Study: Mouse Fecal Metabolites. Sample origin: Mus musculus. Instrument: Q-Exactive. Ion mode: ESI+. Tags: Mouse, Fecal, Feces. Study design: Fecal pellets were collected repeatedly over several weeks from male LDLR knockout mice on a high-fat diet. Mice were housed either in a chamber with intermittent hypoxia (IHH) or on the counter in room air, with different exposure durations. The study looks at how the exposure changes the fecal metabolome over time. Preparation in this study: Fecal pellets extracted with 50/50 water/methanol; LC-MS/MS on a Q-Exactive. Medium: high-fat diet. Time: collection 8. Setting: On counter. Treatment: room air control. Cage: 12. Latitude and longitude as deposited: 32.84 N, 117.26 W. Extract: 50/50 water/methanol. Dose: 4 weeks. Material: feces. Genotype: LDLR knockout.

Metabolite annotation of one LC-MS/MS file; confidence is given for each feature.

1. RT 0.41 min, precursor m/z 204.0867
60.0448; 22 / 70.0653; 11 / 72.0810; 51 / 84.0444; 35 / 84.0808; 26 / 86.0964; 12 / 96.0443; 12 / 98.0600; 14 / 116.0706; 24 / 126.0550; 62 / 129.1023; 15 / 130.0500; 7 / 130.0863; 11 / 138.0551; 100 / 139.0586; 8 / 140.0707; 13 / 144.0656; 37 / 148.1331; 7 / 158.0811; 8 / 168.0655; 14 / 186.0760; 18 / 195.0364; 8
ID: The ion is C8H14NO5+. May be an in-source fragment. (p = 1.00).
Assigned peaks: 186.0760 C8H12NO4+ | 168.0655 C8H10NO3+ | 158.0811 C7H12NO3+ | 144.0656 C6H10NO3+ | 140.0707 C7H10NO2+ | 138.0551 C7H8NO2+ | 130.0863 C6H12NO2+ | 130.0500 C5H8NO3+ | 126.0550 C6H8NO2+ | 116.0706 C5H10NO2+ | 98.0600 C5H8NO+ | 96.0443 C5H6NO+ | 86.0964 C5H12N+ | 84.0808 C5H10N+ | 84.0444 C4H6NO+ | 72.0810 C4H10N+ | 70.0653 C4H8N+ | 60.0448 C2H6NO+

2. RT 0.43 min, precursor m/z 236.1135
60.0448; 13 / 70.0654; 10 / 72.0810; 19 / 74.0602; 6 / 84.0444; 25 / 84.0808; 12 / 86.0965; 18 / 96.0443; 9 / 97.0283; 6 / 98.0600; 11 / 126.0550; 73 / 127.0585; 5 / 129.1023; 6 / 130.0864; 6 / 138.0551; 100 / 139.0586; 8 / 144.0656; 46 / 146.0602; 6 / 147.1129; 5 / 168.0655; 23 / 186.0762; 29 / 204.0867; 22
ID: The ion is C9H18NO6+. (p = 1.00).
Assigned peaks: 204.0867 C8H14NO5+ | 186.0762 C8H12NO4+ | 168.0655 C8H10NO3+ | 146.0602 C9H8NO+ | 144.0656 C6H10NO3+ | 138.0551 C7H8NO2+ | 130.0864 C6H12NO2+ | 126.0550 C6H8NO2+ | 98.0600 C5H8NO+ | 97.0283 C5H5O2+ | 96.0443 C5H6NO+ | 86.0965 C5H12N+ | 84.0808 C5H10N+ | 84.0444 C4H6NO+ | 74.0602 C3H8NO+ | 72.0810 C4H10N+ | 70.0654 C4H8N+ | 60.0448 C2H6NO+

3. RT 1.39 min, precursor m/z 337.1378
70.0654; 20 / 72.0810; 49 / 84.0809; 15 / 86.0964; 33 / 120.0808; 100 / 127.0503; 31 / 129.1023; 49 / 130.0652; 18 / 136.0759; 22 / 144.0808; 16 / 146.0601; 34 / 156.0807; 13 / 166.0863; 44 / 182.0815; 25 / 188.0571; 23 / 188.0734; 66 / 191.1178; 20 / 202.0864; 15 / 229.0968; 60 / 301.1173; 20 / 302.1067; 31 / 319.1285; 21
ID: Ion C16H21N2O6+, likely [M+H]+ of C16H20N2O6; structure open. (p = 0.92).
Assigned peaks: 319.1285 C16H19N2O5+ | 301.1173 C16H17N2O4+ | 229.0968 C13H13N2O2+ | 202.0864 C12H12NO2+ | 191.1178 C11H15N2O+ | 188.0571 C10H8N2O2+• | 182.0815 C9H12NO3+ | 166.0863 C9H12NO2+ | 156.0807 C11H10N+ | 146.0601 C9H8NO+ | 144.0808 C10H10N+ | 136.0759 C8H10NO+ | 130.0652 C9H8N+ | 129.1023 C6H13N2O+ | 127.0503 C5H7N2O2+ | 120.0808 C8H10N+ | 86.0964 C5H12N+ | 84.0809 C5H10N+ | 72.0810 C4H10N+ | 70.0654 C4H8N+

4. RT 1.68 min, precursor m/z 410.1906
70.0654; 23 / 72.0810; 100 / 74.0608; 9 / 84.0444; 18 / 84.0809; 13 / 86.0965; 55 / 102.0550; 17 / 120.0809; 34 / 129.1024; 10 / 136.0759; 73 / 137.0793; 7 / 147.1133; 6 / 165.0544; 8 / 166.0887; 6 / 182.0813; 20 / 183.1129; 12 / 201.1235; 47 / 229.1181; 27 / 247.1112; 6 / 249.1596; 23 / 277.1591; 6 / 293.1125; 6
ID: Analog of Glu-Val-Phe (CC(C)C(NC(=O)C(N)CCC(=O)O)C(=O)NC(Cc1ccccc1)C(=O)O); mass difference +15.9949, +O. 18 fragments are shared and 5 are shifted. Formula C19H27N3O7, [M+H]+. The scaffold is a hypothesis.
Assigned peaks: 229.1181 C10H17N2O4+ | 201.1235 C9H17N2O3+ | 183.1129 C9H15N2O2+ | 182.0813 C9H12NO3+ | 165.0544 C9H9O3+ | 136.0759 C8H10NO+ | 129.1024 C6H13N2O+ | 120.0809 C8H10N+ | 102.0550 C4H8NO2+ | 86.0965 C5H12N+ | 84.0809 C5H10N+ | 84.0444 C4H6NO+ | 74.0608 C3H8NO+ | 72.0810 C4H10N+ | 70.0654 C4H8N+

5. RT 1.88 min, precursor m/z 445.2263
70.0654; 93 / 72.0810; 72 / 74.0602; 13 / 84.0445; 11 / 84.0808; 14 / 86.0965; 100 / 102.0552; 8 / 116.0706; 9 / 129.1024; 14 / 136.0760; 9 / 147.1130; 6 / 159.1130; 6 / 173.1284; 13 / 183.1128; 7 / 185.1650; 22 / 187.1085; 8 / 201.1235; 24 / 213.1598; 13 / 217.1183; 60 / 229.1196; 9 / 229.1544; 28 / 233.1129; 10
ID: Ion C19H33N4O8+, likely [M+H]+ of C19H32N4O8; structure open. (p = 0.93).
Assigned peaks: 233.1129 C9H17N2O5+ | 229.1544 C11H21N2O3+ | 229.1196 C10H17N2O4+ | 217.1183 C9H17N2O4+ | 213.1598 C11H21N2O2+ | 201.1235 C9H17N2O3+ | 187.1085 C8H15N2O3+ | 185.1650 C10H21N2O+ | 183.1128 C9H15N2O2+ | 173.1284 C8H17N2O2+ | 159.1130 C7H15N2O2+ | 147.1130 C6H15N2O2+ | 136.0760 C8H10NO+ | 129.1024 C6H13N2O+ | 116.0706 C5H10NO2+ | 102.0552 C4H8NO2+ | 86.0965 C5H12N+ | 84.0808 C5H10N+ | 84.0445 C4H6NO+ | 74.0602 C3H8NO+ | 72.0810 C4H10N+ | 70.0654 C4H8N+

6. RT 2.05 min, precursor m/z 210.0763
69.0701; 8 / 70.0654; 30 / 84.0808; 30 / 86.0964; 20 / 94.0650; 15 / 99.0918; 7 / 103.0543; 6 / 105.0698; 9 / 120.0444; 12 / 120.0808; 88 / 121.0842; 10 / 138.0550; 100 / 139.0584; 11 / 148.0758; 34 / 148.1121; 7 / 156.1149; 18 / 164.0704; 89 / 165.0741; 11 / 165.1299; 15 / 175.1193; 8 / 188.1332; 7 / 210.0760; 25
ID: Ion C10H12NO4+, likely [M+H]+ of C10H11NO4; structure open. (p = 0.96).
Structure candidates for C10H11NO4 [M+H]+, most likely first: 4-(2-hydroxypropanoylamino)benzoic acid, CC(O)C(=O)Nc1ccc(C(=O)O)cc1: 0.45 | none of these: 0.55
Assigned peaks: 210.0760 C10H12NO4+ (precursor) | 164.0704 C9H10NO2+ | 148.0758 C9H10NO+ | 138.0550 C7H8NO2+ | 120.0808 C8H10N+ | 120.0444 C7H6NO+ | 105.0698 C8H9+ | 103.0543 C8H7+ | 94.0650 C6H8N+ | 70.0654 C4H8N+ | 69.0701 C5H9+

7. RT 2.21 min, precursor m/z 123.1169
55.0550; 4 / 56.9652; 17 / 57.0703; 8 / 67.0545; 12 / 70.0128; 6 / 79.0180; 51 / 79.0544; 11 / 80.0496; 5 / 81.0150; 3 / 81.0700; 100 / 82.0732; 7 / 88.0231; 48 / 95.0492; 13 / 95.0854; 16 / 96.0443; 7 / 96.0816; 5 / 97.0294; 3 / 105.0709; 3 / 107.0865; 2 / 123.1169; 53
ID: The ion is C9H15+. (p = 1.00).
Assigned peaks: 123.1169 C9H15+ (precursor) | 95.0854 C7H11+ | 81.0700 C6H9+ | 79.0544 C6H7+ | 67.0545 C5H7+ | 57.0703 C4H9+

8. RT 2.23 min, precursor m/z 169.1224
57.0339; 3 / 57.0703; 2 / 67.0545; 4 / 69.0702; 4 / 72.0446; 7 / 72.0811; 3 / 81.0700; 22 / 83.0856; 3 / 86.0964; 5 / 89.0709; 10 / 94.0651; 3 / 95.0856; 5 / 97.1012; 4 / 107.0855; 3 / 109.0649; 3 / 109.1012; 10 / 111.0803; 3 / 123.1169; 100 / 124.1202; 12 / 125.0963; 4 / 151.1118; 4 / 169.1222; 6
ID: Ion C10H17O2+, likely [M+H]+ of C10H16O2; structure open. (p = 0.98).
Structure candidates for C10H16O2 [M+H]+, most likely first: Geranic acid, CC(C)=CCCC(C)=CC(=O)O: 0.11 | Chrysanthemic acid, CC(C)=CC1C(C(=O)O)C1(C)C: 0.07 | CC1COC(=O)C2C(C)CCC12: 0.06 | none of these: 0.76
Assigned peaks: 169.1222 C10H17O2+ (precursor) | 123.1169 C9H15+ | 109.1012 C8H13+ | 97.1012 C7H13+ | 95.0856 C7H11+ | 81.0700 C6H9+ | 69.0702 C5H9+

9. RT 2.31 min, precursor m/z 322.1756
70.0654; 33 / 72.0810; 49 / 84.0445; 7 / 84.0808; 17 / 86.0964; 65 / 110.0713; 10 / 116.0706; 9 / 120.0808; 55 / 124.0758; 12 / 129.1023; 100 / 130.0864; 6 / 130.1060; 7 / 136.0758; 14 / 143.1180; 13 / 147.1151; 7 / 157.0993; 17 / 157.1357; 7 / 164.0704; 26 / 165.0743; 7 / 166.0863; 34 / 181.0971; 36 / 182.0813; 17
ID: Ion C16H24N3O4+, likely [M+H]+ of C16H23N3O4; structure open. (p = 0.96).
Assigned peaks: 182.0813 C9H12NO3+ | 181.0971 C9H13N2O2+ | 166.0863 C9H12NO2+ | 164.0704 C9H10NO2+ | 143.1180 C7H15N2O+ | 136.0758 C8H10NO+ | 130.0864 C6H12NO2+ | 129.1023 C6H13N2O+ | 124.0758 C7H10NO+ | 120.0808 C8H10N+ | 116.0706 C5H10NO2+ | 110.0713 C5H8N3+ | 86.0964 C5H12N+ | 84.0808 C5H10N+ | 84.0445 C4H6NO+ | 72.0810 C4H10N+ | 70.0654 C4H8N+

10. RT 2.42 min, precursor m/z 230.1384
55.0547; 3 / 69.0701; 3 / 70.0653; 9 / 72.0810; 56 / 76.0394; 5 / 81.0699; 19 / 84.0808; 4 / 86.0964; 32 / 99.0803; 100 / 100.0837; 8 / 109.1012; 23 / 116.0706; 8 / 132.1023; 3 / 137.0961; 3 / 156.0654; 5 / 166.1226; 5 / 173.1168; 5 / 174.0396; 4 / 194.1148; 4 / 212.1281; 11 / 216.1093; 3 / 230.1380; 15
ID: Ion C11H20NO4+, likely [M+H]+ of C11H19NO4; structure open. (p = 0.88).
Assigned peaks: 230.1380 C11H20NO4+ (precursor) | 212.1281 C11H18NO3+ | 173.1168 C9H17O3+ | 166.1226 C10H16NO+ | 156.0654 C7H10NO3+ | 116.0706 C5H10NO2+ | 109.1012 C8H13+ | 99.0803 C6H11O+ | 86.0964 C5H12N+ | 84.0808 C5H10N+ | 81.0699 C6H9+ | 76.0394 C2H6NO2+ | 72.0810 C4H10N+ | 70.0653 C4H8N+

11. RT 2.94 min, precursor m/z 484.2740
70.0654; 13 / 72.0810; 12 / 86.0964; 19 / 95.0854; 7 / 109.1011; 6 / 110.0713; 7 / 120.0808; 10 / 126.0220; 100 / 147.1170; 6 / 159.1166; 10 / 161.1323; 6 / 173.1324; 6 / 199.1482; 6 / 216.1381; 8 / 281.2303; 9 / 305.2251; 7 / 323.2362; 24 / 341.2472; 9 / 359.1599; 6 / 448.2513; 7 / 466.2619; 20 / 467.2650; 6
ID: Ion formula probably C25H42NO6S+. (p = 0.57).
Structure candidates, most likely first: CC(CC(=O)NCCS(=O)(=O)O)C1CCC2C3C(O)CC4CC(=O)CCC4(C)C3CCC12C as [M+H]+ (in silico): 0.07 | CC(CC(=O)NCCS(=O)(=O)O)C1CCC2C3C(O)C(O)C4CC(O)CCC4(C)C3CCC12C as [M+H-H2O]+ (in silico): 0.04 | none of these: 0.89
Assigned peaks: 466.2619 C25H40NO5S+ | 448.2513 C25H38NO4S+ | 341.2472 C23H33O2+ | 323.2362 C23H31O+ | 305.2251 C23H29+ | 281.2303 C18H33S+ | 216.1381 C14H18NO+ | 199.1482 C15H19+ | 173.1324 C13H17+ | 161.1323 C12H17+ | 159.1166 C12H15+ | 147.1170 C11H15+ | 126.0220 C2H8NO3S+ | 120.0808 C8H10N+ | 109.1011 C8H13+ | 95.0854 C7H11+ | 86.0964 C5H12N+ | 72.0810 C4H10N+ | 70.0654 C4H8N+

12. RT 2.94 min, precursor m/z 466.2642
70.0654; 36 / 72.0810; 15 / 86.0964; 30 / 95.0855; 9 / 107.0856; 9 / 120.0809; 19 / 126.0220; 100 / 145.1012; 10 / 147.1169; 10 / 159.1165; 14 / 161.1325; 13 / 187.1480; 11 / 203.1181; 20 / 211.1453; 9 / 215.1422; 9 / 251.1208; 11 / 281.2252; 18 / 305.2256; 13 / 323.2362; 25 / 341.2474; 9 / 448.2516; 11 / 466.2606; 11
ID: The ion is C25H40NO5S+. Likely class: Steroids and steroid derivatives. (p = 0.99).
Assigned peaks: 466.2606 C25H40NO5S+ (precursor) | 448.2516 C25H38NO4S+ | 341.2474 C23H33O2+ | 323.2362 C23H31O+ | 305.2256 C23H29+ | 281.2252 C21H29+ | 215.1422 C15H19O+ | 187.1480 C14H19+ | 161.1325 C12H17+ | 159.1165 C12H15+ | 147.1169 C11H15+ | 145.1012 C11H13+ | 126.0220 C2H8NO3S+ | 120.0809 C8H10N+ | 107.0856 C8H11+ | 95.0855 C7H11+ | 86.0964 C5H12N+ | 72.0810 C4H10N+ | 70.0654 C4H8N+

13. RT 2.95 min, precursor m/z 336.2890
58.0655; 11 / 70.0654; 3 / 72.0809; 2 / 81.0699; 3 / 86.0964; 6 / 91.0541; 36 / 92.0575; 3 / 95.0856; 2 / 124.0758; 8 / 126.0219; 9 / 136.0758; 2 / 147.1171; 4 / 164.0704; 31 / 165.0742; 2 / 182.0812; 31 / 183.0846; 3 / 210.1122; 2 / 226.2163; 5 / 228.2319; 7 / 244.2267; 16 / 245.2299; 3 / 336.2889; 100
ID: The ion is C21H38NO2+. (p = 0.92).
Assigned peaks: 336.2889 C21H38NO2+ (precursor) | 244.2267 C14H30NO2+ | 228.2319 C14H30NO+ | 226.2163 C14H28NO+ | 147.1171 C11H15+ | 136.0758 C8H10NO+ | 124.0758 C7H10NO+ | 95.0856 C7H11+ | 91.0541 C7H7+ | 86.0964 C5H12N+ | 81.0699 C6H9+ | 72.0809 C4H10N+ | 70.0654 C4H8N+ | 58.0655 C3H8N+

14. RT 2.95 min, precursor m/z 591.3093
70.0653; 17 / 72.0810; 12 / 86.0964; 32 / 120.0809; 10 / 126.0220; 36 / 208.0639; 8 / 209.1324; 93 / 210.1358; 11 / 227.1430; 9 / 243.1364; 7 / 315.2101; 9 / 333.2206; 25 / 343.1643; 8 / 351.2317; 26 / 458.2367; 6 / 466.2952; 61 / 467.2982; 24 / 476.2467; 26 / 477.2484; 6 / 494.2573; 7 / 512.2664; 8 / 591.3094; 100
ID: The ion is C31H47N2O7S+. Likely class: Steroids and steroid derivatives. (p = 0.92).
Assigned peaks: 591.3094 C31H47N2O7S+ (precursor) | 494.2573 C26H40NO6S+ | 476.2467 C26H38NO5S+ | 466.2952 C29H40NO4+ | 458.2367 C26H36NO4S+ | 343.1643 C19H23N2O4+ | 243.1364 C16H19O2+ | 227.1430 C16H19O+ | 208.0639 C7H14NO4S+ | 126.0220 C2H8NO3S+ | 120.0809 C8H10N+ | 86.0964 C5H12N+ | 72.0810 C4H10N+ | 70.0653 C4H8N+

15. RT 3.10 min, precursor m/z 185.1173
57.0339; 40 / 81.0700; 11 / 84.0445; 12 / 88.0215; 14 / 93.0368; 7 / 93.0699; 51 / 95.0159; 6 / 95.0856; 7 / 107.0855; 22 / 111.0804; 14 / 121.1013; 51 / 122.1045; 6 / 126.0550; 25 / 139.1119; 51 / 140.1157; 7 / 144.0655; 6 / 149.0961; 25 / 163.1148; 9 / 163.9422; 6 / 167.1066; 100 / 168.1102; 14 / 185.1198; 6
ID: The ion is C10H17O3+. (p = 1.00).
Assigned peaks: 167.1066 C10H15O2+ | 149.0961 C10H13O+ | 139.1119 C9H15O+ | 121.1013 C9H13+ | 111.0804 C7H11O+ | 107.0855 C8H11+ | 95.0856 C7H11+ | 93.0699 C7H9+ | 81.0700 C6H9+ | 57.0339 C3H5O+

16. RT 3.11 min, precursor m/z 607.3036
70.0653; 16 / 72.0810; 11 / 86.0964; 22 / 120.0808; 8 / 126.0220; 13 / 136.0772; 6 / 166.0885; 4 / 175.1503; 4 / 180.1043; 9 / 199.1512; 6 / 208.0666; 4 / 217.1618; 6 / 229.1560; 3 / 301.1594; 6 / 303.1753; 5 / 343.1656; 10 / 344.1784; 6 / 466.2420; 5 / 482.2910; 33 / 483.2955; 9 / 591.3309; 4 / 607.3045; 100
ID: Formula C33H40F2N6OS ([M+H]+), rings plus double bonds: 16. No structure assigned.
Assigned peaks: 607.3045 C33H41F2N6OS+ (precursor) | 344.1784 C19H26N3OS+ | 229.1560 C9H18FN6+ | 217.1618 C12H25OS+ | 208.0666 C5H11FN5OS+ | 199.1512 C12H23S+ | 175.1503 C10H20FO+ | 120.0808 C8H10N+ | 86.0964 C5H12N+ | 72.0810 C4H10N+ | 70.0653 C4H8N+

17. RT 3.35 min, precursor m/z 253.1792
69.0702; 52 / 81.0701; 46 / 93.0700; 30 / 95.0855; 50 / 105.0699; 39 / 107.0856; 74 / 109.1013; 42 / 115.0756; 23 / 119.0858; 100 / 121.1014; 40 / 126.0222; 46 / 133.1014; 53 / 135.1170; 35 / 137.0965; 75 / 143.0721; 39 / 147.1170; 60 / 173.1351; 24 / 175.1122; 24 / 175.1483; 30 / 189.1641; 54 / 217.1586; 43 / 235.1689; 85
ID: The ion is C15H25O3+. (p = 1.00).
Assigned peaks: 235.1689 C15H23O2+ | 217.1586 C15H21O+ | 189.1641 C14H21+ | 175.1483 C13H19+ | 175.1122 C12H15O+ | 147.1170 C11H15+ | 137.0965 C9H13O+ | 135.1170 C10H15+ | 133.1014 C10H13+ | 121.1014 C9H13+ | 119.0858 C9H11+ | 115.0756 C6H11O2+ | 109.1013 C8H13+ | 107.0856 C8H11+ | 105.0699 C8H9+ | 95.0855 C7H11+ | 93.0700 C7H9+ | 81.0701 C6H9+ | 69.0702 C5H9+

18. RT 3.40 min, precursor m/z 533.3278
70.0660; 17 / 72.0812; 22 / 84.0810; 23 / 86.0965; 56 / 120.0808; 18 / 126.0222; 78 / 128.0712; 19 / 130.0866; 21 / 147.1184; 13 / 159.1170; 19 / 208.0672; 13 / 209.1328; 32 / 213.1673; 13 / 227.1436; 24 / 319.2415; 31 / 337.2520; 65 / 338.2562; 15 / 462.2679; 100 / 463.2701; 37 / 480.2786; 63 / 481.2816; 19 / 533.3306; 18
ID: Tentative: Taurocholic acid (C26H45NO7S, [M+NH4]+), CC(CCC(=O)NCCS(=O)(=O)O)C1CCC2C3C(O)CC4CC(O)CCC4(C)C3CC(O)C12C, or a close isomer. Belongs to Steroids and steroid derivatives.
Assigned peaks: 533.3306 C26H49N2O7S+ (precursor) | 480.2786 C26H42NO5S+ | 462.2679 C26H40NO4S+ | 227.1436 C16H19O+ | 213.1673 C13H25S+ | 208.0672 C10H12N2OS+• | 159.1170 C12H15+ | 126.0222 C2H8NO3S+

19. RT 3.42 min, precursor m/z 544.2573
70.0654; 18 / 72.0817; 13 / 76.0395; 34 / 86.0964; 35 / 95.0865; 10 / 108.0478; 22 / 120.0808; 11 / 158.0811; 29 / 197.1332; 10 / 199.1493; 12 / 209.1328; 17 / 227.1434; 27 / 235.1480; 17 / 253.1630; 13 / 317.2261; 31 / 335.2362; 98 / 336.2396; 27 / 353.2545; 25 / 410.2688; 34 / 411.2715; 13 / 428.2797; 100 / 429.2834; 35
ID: Ion C26H42NO9S+, likely [M+H]+ of C26H41NO9S; structure open. Likely class: Steroids and steroid derivatives. (p = 0.94).
Structure candidates for C26H41NO9S [M+H]+, most likely first: CC(CCC(=O)NCC(=O)O)C1CCC2C3C(=O)CC4CC(OS(=O)(=O)O)CCC4(C)C3CC(O)C12C (in silico): 0.08 | CC(CCC(=O)NCC(=O)O)C1CCC2C3C(=O)CC4CC(O)CCC4(C)C3CC(OS(=O)(=O)O)C12C (in silico): 0.03 | none of these: 0.89
Assigned peaks: 428.2797 C23H40O7+• | 353.2545 C17H37O7+ | 335.2362 C24H31O+ | 317.2261 C24H29+ | 235.1480 C18H19+ | 227.1434 C16H19O+ | 209.1328 C16H17+ | 199.1493 C15H19+ | 197.1332 C15H17+ | 158.0811 C7H12NO3+ | 120.0808 C8H10N+ | 108.0478 C3H10NOS+ | 95.0865 C7H11+ | 86.0964 C5H12N+ | 76.0395 C2H6NO2+ | 72.0817 C4H10N+ | 70.0654 C4H8N+

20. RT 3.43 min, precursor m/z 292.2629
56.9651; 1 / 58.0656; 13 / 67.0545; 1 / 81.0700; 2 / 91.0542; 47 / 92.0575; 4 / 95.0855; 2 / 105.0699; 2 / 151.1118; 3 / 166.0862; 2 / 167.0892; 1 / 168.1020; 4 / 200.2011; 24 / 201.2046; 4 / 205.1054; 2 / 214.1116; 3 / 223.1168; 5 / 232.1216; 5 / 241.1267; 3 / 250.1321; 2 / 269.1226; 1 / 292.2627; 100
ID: Ion C19H34NO+, likely [M]+ of C19H34NO; structure open. Likely class: Benzene and substituted derivatives. (p = 0.93).
Structure candidates for C19H34NO [M]+, most likely first: C[N+](C)(CCCCCCCCCCO)Cc1ccccc1 (in silico): 0.22 | none of these: 0.78
Assigned peaks: 292.2627 C19H34NO+ (precursor) | 200.2011 C12H26NO+ | 151.1118 C10H15O+ | 91.0542 C7H7+ | 81.0700 C6H9+ | 58.0656 C3H8N+

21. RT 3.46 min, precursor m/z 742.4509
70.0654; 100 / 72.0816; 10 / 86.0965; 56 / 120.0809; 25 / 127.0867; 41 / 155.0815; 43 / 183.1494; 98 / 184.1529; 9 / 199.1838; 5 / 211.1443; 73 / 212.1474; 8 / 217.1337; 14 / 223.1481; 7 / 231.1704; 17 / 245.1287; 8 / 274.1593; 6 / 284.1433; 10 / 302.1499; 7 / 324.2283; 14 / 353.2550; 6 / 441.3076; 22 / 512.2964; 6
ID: Ion C38H60N7O8+, likely [M+H]+ of C38H59N7O8; structure open. Likely class: Polypeptides. (p = 0.97).
Structure candidates for C38H59N7O8 [M+H]+, most likely first: CCC(C)C(NC(=O)C(NC(=O)C1CCCN1C(=O)C(Cc1ccccc1)NC(=O)C1CCCN1C(=O)CN)C(C)CC)C(=O)NC(C(=O)O)C(C)C: 0.48 | CCC(C)C(NC(=O)C1CCCN1C(=O)C(Cc1ccccc1)NC(=O)C1CCCN1C(=O)CN)C(=O)NC(CC(C)C)C(=O)NC(C(=O)O)C(C)C: 0.12 | none of these: 0.40
Assigned peaks: 441.3076 C22H41N4O5+ | 324.2283 C17H30N3O3+ | 302.1499 C16H20N3O3+ | 284.1433 C21H18N+ | 274.1593 C20H20N+ | 245.1287 C14H17N2O2+ | 231.1704 C11H23N2O3+ | 223.1481 C17H19+ | 217.1337 C13H17N2O+ | 211.1443 C11H19N2O2+ | 183.1494 C10H19N2O+ | 155.0815 C7H11N2O2+ | 127.0867 C6H11N2O+ | 120.0809 C8H10N+ | 86.0965 C5H12N+ | 72.0816 C4H10N+ | 70.0654 C4H8N+

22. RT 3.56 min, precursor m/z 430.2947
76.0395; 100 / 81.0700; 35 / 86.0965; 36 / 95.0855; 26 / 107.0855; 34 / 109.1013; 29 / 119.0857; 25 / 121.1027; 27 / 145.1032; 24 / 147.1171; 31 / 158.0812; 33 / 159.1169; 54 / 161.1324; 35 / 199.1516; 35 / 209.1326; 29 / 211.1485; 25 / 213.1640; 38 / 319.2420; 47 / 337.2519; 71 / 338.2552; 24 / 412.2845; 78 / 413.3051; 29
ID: The ion is C26H40NO4+. Likely class: Steroids and steroid derivatives. (p = 1.00).
Assigned peaks: 412.2845 C26H38NO3+ | 337.2519 C24H33O+ | 319.2420 C24H31+ | 213.1640 C16H21+ | 211.1485 C16H19+ | 209.1326 C16H17+ | 161.1324 C12H17+ | 159.1169 C12H15+ | 158.0812 C7H12NO3+ | 147.1171 C11H15+ | 119.0857 C9H11+ | 109.1013 C8H13+ | 107.0855 C8H11+ | 95.0855 C7H11+ | 86.0965 C5H12N+ | 81.0700 C6H9+ | 76.0395 C2H6NO2+

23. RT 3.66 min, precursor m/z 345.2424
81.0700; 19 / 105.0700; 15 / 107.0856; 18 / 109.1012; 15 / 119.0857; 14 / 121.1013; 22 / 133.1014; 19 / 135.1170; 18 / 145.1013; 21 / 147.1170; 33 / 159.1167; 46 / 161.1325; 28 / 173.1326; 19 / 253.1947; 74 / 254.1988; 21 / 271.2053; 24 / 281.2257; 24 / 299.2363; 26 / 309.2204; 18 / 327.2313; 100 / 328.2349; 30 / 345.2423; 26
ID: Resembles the [M+H-H2O]+ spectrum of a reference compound (CC1(C(=O)O)CCCC2(C)C1CCC13CC(CCC21)C1(CO)OC31, m/z 317.2111); the precursor differs by +C2H4. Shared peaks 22, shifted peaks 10. That gives C22H33O3+. The link is tentative.
Assigned peaks: 345.2423 C22H33O3+ (precursor) | 327.2313 C22H31O2+ | 309.2204 C22H29O+ | 299.2363 C21H31O+ | 281.2257 C21H29+ | 271.2053 C19H27O+ | 253.1947 C19H25+ | 173.1326 C13H17+ | 161.1325 C12H17+ | 159.1167 C12H15+ | 147.1170 C11H15+ | 145.1013 C11H13+ | 135.1170 C10H15+ | 133.1014 C10H13+ | 121.1013 C9H13+ | 119.0857 C9H11+ | 109.1012 C8H13+ | 107.0856 C8H11+ | 105.0700 C8H9+ | 81.0700 C6H9+

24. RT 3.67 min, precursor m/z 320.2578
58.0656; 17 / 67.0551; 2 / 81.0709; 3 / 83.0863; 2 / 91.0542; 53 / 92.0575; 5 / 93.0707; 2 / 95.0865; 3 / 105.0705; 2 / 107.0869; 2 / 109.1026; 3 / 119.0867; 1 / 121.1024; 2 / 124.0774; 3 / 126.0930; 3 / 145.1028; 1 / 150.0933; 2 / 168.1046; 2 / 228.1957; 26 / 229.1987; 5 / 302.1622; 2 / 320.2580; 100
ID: Ion C20H34NO2+, likely [M]+ of C20H34NO2; structure open. (p = 0.93).
Structure candidates for C20H34NO2 [M]+, most likely first: C[N+](C)(CCCCCCCCCCC(=O)O)Cc1ccccc1 (in silico): 0.17 | none of these: 0.83
Assigned peaks: 320.2580 C20H34NO2+ (precursor) | 228.1957 C13H26NO2+ | 95.0865 C7H11+ | 93.0707 C7H9+ | 91.0542 C7H7+ | 83.0863 C6H11+ | 81.0709 C6H9+ | 58.0656 C3H8N+

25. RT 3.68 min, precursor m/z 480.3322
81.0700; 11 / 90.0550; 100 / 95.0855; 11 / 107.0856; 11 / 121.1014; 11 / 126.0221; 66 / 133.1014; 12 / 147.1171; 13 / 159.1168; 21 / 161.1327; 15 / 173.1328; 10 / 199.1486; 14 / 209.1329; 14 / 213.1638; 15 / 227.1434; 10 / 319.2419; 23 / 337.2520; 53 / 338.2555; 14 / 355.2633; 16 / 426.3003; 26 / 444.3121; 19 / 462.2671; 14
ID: Ion C27H46NO6+, likely [M+H]+ of C27H45NO6; structure open. Likely class: Steroids and steroid derivatives. (p = 0.99).
Assigned peaks: 444.3121 C27H42NO4+ | 426.3003 C27H40NO3+ | 355.2633 C24H35O2+ | 337.2520 C24H33O+ | 319.2419 C24H31+ | 227.1434 C16H19O+ | 213.1638 C16H21+ | 209.1329 C16H17+ | 199.1486 C15H19+ | 173.1328 C13H17+ | 161.1327 C12H17+ | 159.1168 C12H15+ | 147.1171 C11H15+ | 133.1014 C10H13+ | 121.1014 C9H13+ | 107.0856 C8H11+ | 95.0855 C7H11+ | 90.0550 C3H8NO2+ | 81.0700 C6H9+
